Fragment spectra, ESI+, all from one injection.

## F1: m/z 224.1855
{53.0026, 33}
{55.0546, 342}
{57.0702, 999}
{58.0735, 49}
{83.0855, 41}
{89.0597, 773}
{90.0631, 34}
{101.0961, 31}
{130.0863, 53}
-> Best structure, with high confidence: Triethylene glycol monobutyl ether, CCCCOCCOCCOCCO (C10H22O4, [M+NH4]+). Likely class: Organooxygen compounds. Elutes at 1 s.
Peaks: 55.0546 C4H7+ loss of C6H19NO4; 57.0702 C4H9+ from *CCCC; 83.0855 C6H11+ loss of C4H15NO4; 89.0597 C4H9O2+ from *CCOCCO
Ranked candidates for C10H22O4 [M+NH4]+: Triethylene glycol monobutyl ether, CCCCOCCOCCOCCO: 98%; other: 2%

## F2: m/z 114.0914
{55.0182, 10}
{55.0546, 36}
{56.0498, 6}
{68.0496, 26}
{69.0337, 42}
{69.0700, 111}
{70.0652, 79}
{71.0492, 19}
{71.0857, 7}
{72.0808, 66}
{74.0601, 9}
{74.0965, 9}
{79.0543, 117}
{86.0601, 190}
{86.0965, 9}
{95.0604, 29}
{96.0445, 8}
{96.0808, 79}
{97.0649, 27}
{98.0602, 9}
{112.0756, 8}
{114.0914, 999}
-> Composition C6H12NO+; not identified further. Elutes at 3 s.
Peaks: 55.0182 C3H3O+ loss of C3H9N; 55.0546 C4H7+ loss of C2H5NO; 68.0496 C4H6N+ loss of C2H6O; 69.0337 C4H5O+ loss of C2H7N; 69.0700 C5H9+ loss of CH3NO; 70.0652 C4H8N+ loss of C2H4O; 71.0492 C4H7O+ loss of C2H5N; 72.0808 C4H10N+ loss of C2H2O; 74.0601 C3H8NO+ loss of C3H4; 79.0543 C6H7+ loss of H2O + NH3; 86.0601 C4H8NO+ loss of C2H4; 86.0965 C5H12N+ loss of CO; 96.0808 C6H10N+ loss of H2O; 97.0649 C6H9O+ loss of NH3; 98.0602 C5H8NO+ loss of CH4; 114.0914 C6H12NO+ precursor

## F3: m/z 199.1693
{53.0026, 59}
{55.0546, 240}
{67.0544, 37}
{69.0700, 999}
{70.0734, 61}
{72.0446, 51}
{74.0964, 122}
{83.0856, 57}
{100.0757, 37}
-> Composition C12H23O2+; not identified further. Elutes at 4 s.
Peaks: 53.0026 C3HO+ loss of C9H22O; 55.0546 C4H7+ loss of C8H16O2; 69.0700 C5H9+ loss of C7H14O2; 83.0856 C6H11+ loss of C6H12O2

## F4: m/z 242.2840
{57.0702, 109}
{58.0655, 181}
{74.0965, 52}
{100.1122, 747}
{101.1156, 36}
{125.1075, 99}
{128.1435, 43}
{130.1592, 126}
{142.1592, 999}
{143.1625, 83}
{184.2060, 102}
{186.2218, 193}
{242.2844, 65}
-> Tetrabutylammonium, C16H36N, [M]+, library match (level 2). SMILES CCCC[N+](CCCC)(CCCC)CCCC. Belongs to Organic nitrogen compounds > Organonitrogen compounds. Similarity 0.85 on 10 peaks. Elutes at 7 s.
Peaks: 58.0655 C3H8N+ loss of C13H28; 74.0965 C4H12N+ loss of C12H24; 100.1122 C6H14N+ loss of C10H22; 128.1435 C8H18N+ loss of C8H18; 130.1592 C8H20N+ loss of C8H16; 142.1592 C9H20N+ loss of C7H16; 184.2060 C12H26N+ loss of C4H10; 186.2218 C12H28N+ loss of C4H8; 242.2844 C16H36N+ precursor

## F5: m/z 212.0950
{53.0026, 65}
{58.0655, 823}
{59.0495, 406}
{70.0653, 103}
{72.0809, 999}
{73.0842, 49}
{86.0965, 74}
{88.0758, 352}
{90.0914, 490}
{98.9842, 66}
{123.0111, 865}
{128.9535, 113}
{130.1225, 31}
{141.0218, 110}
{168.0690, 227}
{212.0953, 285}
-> Composition C7H18NO4S+; not identified further. Elutes at 16 s.
Peaks: 53.0026 C3HO+ loss of C4H17NO3S; 58.0655 C3H8N+ loss of C4H10O4S; 59.0495 C3H7O+ loss of C4H11NO3S; 70.0653 C4H8N+ loss of C3H10O4S; 72.0809 C4H10N+ loss of C3H8O4S; 86.0965 C5H12N+ loss of C2H6O4S; 88.0758 C4H10NO+ loss of C3H8O3S; 90.0914 C4H12NO+ loss of C3H6O3S; 123.0111 C3H7O3S+ loss of C4H11NO; 141.0218 C3H9O4S+ loss of C4H9N; 168.0690 C5H14NO3S+ loss of C2H4O; 212.0953 C7H18NO4S+ precursor
Ranked candidates for C7H17NO4S [M+H]+: C[N+](C)(CCO)CCCS(=O)(=O)[O-]: 30%; other: 70%

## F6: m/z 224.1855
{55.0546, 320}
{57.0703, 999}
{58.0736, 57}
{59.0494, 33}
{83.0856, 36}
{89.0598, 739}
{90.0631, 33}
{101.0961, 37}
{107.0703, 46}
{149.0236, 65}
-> Best structure, with high confidence: Triethylene glycol monobutyl ether, CCCCOCCOCCOCCO (C10H22O4, [M+NH4]+). Likely class: Organooxygen compounds. Elutes at 21 s.
Peaks: 55.0546 C4H7+ loss of C6H19NO4; 57.0703 C4H9+ from *CCCC; 89.0598 C4H9O2+ from *CCOCCO; 107.0703 C4H11O3+ from *OCCOCCO
Ranked candidates for C10H22O4 [M+NH4]+: Triethylene glycol monobutyl ether, CCCCOCCOCCOCCO: 99%; other: 1%

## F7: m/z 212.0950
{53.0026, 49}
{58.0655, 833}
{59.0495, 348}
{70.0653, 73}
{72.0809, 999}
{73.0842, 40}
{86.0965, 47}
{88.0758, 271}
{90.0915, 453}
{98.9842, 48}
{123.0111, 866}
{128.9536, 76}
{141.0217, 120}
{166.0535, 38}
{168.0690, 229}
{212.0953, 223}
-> Composition C7H18NO4S+; not identified further. Likely class: Organic sulfonic acids and derivatives. Elutes at 37 s.
Peaks: 53.0026 C3HO+ loss of C4H17NO3S; 58.0655 C3H8N+ loss of C4H10O4S; 59.0495 C3H7O+ loss of C4H11NO3S; 70.0653 C4H8N+ loss of C3H10O4S; 72.0809 C4H10N+ loss of C3H8O4S; 86.0965 C5H12N+ loss of C2H6O4S; 88.0758 C4H10NO+ loss of C3H8O3S; 90.0915 C4H12NO+ loss of C3H6O3S; 123.0111 C3H7O3S+ loss of C4H11NO; 141.0217 C3H9O4S+ loss of C4H9N; 168.0690 C5H14NO3S+ loss of C2H4O; 212.0953 C7H18NO4S+ precursor
Ranked candidates for C7H17NO4S [M+H]+: C[N+](C)(CCO)CCCS(=O)(=O)[O-]: 30%; other: 70%

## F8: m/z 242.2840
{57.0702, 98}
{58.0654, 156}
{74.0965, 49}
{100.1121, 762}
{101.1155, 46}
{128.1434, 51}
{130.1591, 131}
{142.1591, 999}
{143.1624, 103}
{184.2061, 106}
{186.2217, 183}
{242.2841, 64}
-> [M]+ of Tetrabutylammonium (C16H36N); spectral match. CCCC[N+](CCCC)(CCCC)CCCC. (Organonitrogen compounds). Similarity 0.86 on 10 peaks. Elutes at 39 s.
Peaks: 58.0654 C3H8N+ loss of C13H28; 74.0965 C4H12N+ loss of C12H24; 100.1121 C6H14N+ loss of C10H22; 128.1434 C8H18N+ loss of C8H18; 130.1591 C8H20N+ loss of C8H16; 142.1591 C9H20N+ loss of C7H16; 184.2061 C12H26N+ loss of C4H10; 186.2217 C12H28N+ loss of C4H8; 242.2841 C16H36N+ precursor

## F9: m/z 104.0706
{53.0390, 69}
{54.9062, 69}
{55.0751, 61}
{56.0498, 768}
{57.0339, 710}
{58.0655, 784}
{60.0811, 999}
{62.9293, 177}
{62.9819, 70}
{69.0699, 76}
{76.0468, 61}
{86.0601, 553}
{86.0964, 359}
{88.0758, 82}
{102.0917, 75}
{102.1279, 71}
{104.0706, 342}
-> Composition C4H10NO2+; not identified further. Elutes at 51 s.
Peaks: 56.0498 C3H6N+ loss of CH4O2; 57.0339 C3H5O+ loss of CH5NO; 58.0655 C3H8N+ loss of CH2O2; 60.0811 C3H10N+ loss of CO2; 86.0601 C4H8NO+ loss of H2O; 104.0706 C4H10NO2+ precursor

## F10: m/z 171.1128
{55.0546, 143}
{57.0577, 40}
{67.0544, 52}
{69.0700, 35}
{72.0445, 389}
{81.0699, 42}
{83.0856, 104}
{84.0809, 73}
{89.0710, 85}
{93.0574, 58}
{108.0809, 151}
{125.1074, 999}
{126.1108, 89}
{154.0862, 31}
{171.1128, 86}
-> C8H15N2O2+; most likely C8H14N2O2 as [M+H]+. No structure assigned. Likely class: Carboxylic acids and derivatives. Elutes at 69 s.
Peaks: 55.0546 C4H7+ loss of C4H8N2O2; 67.0544 C5H7+ loss of C3H8N2O2; 72.0445 C3H6NO+ loss of C5H9NO; 81.0699 C6H9+ loss of C2H6N2O2; 83.0856 C6H11+ loss of C2H4N2O2; 84.0809 C5H10N+ loss of C3H5NO2; 89.0710 C3H9N2O+ loss of C5H6O; 108.0809 C7H10N+ loss of CH5NO2; 125.1074 C7H13N2+ loss of CH2O2; 171.1128 C8H15N2O2+ precursor

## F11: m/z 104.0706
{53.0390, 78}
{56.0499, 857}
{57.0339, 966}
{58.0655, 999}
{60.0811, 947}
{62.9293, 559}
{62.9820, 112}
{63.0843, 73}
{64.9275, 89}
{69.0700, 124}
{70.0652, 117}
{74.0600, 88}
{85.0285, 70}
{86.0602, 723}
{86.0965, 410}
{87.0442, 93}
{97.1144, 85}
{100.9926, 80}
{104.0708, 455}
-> Composition C4H10NO2+; not identified further. Likely class: Carboxylic acids and derivatives. Elutes at 72 s.
Peaks: 56.0499 C3H6N+ loss of CH4O2; 57.0339 C3H5O+ loss of CH5NO; 58.0655 C3H8N+ loss of CH2O2; 60.0811 C3H10N+ loss of CO2; 74.0600 C3H8NO+ loss of CH2O; 86.0602 C4H8NO+ loss of H2O; 87.0442 C4H7O2+ loss of NH3; 104.0708 C4H10NO2+ precursor

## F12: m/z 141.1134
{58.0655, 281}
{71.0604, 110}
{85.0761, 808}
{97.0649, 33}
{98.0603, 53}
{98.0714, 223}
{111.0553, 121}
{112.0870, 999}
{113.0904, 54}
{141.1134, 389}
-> Formula C6H12N4, ion [M+H]+. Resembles Methenamine (C1N2CN3CN1CN(C2)C3) but not peak for peak; possibly an isomer. (Organoheterocyclic compounds > Triazinanes). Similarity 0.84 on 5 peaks. Elutes at 97 s.
Peaks: 58.0655 C3H8N+ loss of C3H5N3; 71.0604 C3H7N2+ loss of C3H6N2; 85.0761 C4H9N2+ loss of C2H4N2; 98.0714 C4H8N3+ loss of C2H5N; 112.0870 C5H10N3+ loss of CH3N; 141.1134 C6H13N4+ precursor

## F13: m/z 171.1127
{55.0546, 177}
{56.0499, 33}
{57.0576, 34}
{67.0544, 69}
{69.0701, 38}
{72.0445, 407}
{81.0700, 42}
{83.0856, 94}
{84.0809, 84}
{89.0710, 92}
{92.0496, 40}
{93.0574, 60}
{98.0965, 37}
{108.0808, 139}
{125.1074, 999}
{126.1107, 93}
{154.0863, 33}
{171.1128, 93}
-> C8H15N2O2+; most likely C8H14N2O2 as [M+H]+. No structure assigned. Elutes at 111 s.
Peaks: 55.0546 C4H7+ loss of C4H8N2O2; 67.0544 C5H7+ loss of C3H8N2O2; 72.0445 C3H6NO+ loss of C5H9NO; 81.0700 C6H9+ loss of C2H6N2O2; 83.0856 C6H11+ loss of C2H4N2O2; 84.0809 C5H10N+ loss of C3H5NO2; 89.0710 C3H9N2O+ loss of C5H6O; 92.0496 C6H6N+ loss of C2H9NO2; 108.0808 C7H10N+ loss of CH5NO2; 125.1074 C7H13N2+ loss of CH2O2; 171.1128 C8H15N2O2+ precursor

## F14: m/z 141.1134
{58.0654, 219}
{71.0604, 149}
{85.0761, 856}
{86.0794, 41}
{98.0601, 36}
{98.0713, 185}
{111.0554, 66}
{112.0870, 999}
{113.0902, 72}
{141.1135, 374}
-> Putatively Methenamine (C6H12N4, [M+H]+): C1N2CN3CN1CN(C2)C3. Class: Triazinanes. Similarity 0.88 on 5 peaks. Elutes at 149 s.
Peaks: 58.0654 C3H8N+ loss of C3H5N3; 71.0604 C3H7N2+ loss of C3H6N2; 85.0761 C4H9N2+ loss of C2H4N2; 98.0713 C4H8N3+ loss of C2H5N; 112.0870 C5H10N3+ loss of CH3N; 141.1135 C6H13N4+ precursor

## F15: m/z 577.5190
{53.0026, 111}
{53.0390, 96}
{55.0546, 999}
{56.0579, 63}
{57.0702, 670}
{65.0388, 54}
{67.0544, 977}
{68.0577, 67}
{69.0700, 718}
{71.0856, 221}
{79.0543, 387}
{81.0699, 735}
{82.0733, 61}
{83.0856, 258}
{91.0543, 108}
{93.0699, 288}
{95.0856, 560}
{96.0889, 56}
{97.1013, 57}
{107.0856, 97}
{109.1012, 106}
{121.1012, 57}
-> Composition C37H69O4+; not identified further. Likely class: Glycerolipids. Elutes at 197 s.
Peaks: 53.0026 C3HO+; 53.0390 C4H5+; 55.0546 C4H7+; 57.0702 C4H9+; 65.0388 C5H5+; 67.0544 C5H7+; 69.0700 C5H9+; 71.0856 C5H11+; 79.0543 C6H7+; 81.0699 C6H9+; 83.0856 C6H11+; 91.0543 C7H7+; 93.0699 C7H9+; 95.0856 C7H11+; 97.1013 C7H13+; 107.0856 C8H11+; 109.1012 C8H13+; 121.1012 C9H13+

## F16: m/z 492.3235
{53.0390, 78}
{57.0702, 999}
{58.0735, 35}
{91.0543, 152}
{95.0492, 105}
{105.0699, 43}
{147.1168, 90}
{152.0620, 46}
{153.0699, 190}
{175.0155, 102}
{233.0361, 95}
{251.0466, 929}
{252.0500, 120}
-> C28H47NO4P+; most likely C28H43O4P as [M+NH4]+. No structure assigned. Likely class: Organic phosphoric acids and derivatives. Elutes at 199 s.
Peaks: 53.0390 C4H5+; 57.0702 C4H9+; 91.0543 C7H7+; 95.0492 C6H7O+; 105.0699 C8H9+; 147.1168 C11H15+; 153.0699 C12H9+; 175.0155 C6H8O4P+; 233.0361 C12H10O3P+; 251.0466 C12H12O4P+
Ranked candidates for C28H43O4P [M+NH4]+: bis(2,4-ditert-butylphenyl) hydrogen phosphate, CC(C)(C)c1ccc(OP(=O)(O)Oc2ccc(C(C)(C)C)cc2C(C)(C)C)c(C(C)(C)C)c1: 15%; CC(C)(C)CC(C)(C)c1ccc(OP(=O)(O)Oc2ccc(C(C)(C)CC(C)(C)C)cc2)cc1: 4%; other: 81%

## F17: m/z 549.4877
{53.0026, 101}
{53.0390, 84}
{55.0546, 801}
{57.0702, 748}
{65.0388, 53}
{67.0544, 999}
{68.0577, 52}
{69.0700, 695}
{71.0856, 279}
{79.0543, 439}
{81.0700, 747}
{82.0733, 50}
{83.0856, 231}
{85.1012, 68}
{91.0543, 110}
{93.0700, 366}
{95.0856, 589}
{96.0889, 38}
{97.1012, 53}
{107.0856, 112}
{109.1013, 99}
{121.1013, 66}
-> C35H65O4+; most likely C35H66O5 as [M+H-H2O]+. No structure assigned. Likely class: Glycerolipids. Elutes at 205 s.
Peaks: 53.0026 C3HO+; 53.0390 C4H5+; 55.0546 C4H7+; 57.0702 C4H9+; 65.0388 C5H5+; 67.0544 C5H7+; 69.0700 C5H9+; 71.0856 C5H11+; 79.0543 C6H7+; 81.0700 C6H9+; 83.0856 C6H11+; 85.1012 C6H13+; 91.0543 C7H7+; 93.0700 C7H9+; 95.0856 C7H11+; 97.1012 C7H13+; 107.0856 C8H11+; 109.1013 C8H13+; 121.1013 C9H13+

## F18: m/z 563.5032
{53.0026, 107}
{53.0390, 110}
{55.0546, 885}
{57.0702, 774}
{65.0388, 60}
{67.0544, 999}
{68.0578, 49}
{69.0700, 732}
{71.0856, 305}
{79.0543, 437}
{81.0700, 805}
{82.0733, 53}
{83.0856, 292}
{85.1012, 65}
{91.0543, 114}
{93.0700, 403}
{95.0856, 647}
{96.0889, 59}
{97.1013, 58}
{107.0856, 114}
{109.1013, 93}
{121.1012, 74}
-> Composition C36H67O4+; not identified further. Likely class: Glycerolipids. Elutes at 206 s.
Peaks: 53.0026 C3HO+; 53.0390 C4H5+; 55.0546 C4H7+; 57.0702 C4H9+; 65.0388 C5H5+; 67.0544 C5H7+; 69.0700 C5H9+; 71.0856 C5H11+; 79.0543 C6H7+; 81.0700 C6H9+; 83.0856 C6H11+; 85.1012 C6H13+; 91.0543 C7H7+; 93.0700 C7H9+; 95.0856 C7H11+; 97.1013 C7H13+; 107.0856 C8H11+; 109.1013 C8H13+; 121.1012 C9H13+

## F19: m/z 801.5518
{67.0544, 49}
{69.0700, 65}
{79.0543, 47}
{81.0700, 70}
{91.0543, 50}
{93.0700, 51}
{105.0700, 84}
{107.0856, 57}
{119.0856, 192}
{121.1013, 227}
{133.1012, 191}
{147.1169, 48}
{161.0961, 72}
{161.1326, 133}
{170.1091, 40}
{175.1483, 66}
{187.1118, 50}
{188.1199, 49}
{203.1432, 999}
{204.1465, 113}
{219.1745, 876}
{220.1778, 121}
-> Formula C48H69N3O6, ion [M+NH4]+. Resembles Irganox 3114 (CC(C)(C)c1cc(Cn2c(=O)n(Cc3cc(C(C)(C)C)c(O)c(C(C)(C)C)c3)c(=O)n(Cc3cc(C(C)(C)C)c(O)c(C(C)(C)C)c3)c2=O)cc(C(C)(C)C)c1O) but not peak for peak; possibly an isomer. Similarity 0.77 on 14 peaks. Elutes at 213 s.
Peaks: 81.0700 C6H9+; 105.0700 C8H9+; 119.0856 C9H11+; 121.1013 C9H13+; 133.1012 C10H13+; 147.1169 C11H15+; 161.1326 C12H17+; 175.1483 C13H19+; 187.1118 C13H15O+; 203.1432 C14H19O+; 219.1745 C15H23O+

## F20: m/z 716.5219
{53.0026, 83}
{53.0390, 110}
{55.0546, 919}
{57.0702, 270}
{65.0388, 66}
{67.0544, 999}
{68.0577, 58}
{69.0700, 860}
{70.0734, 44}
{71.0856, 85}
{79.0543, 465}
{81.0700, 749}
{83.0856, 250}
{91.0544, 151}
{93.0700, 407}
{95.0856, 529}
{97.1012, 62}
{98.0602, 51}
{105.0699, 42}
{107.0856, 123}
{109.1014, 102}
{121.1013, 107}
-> Composition C39H75NO8P+; not identified further. Likely class: Glycerophospholipids. Elutes at 220 s.
Peaks: 53.0026 C3HO+; 53.0390 C4H5+; 55.0546 C4H7+; 57.0702 C4H9+; 65.0388 C5H5+; 67.0544 C5H7+; 69.0700 C5H9+; 71.0856 C5H11+; 79.0543 C6H7+; 81.0700 C6H9+; 83.0856 C6H11+; 91.0544 C7H7+; 93.0700 C7H9+; 95.0856 C7H11+; 97.1012 C7H13+; 98.0602 C5H8NO+; 105.0699 C8H9+; 107.0856 C8H11+; 109.1014 C8H13+; 121.1013 C9H13+

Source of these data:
Organism: Escherichia coli
MS platform: Exactive (Thermo Scientific)
Title: MetaboLights MTBLS464 - GNPS Untargeted Metabolomics To Ascertain Antibiotic Modes of Action
Keywords: Escherichia coli
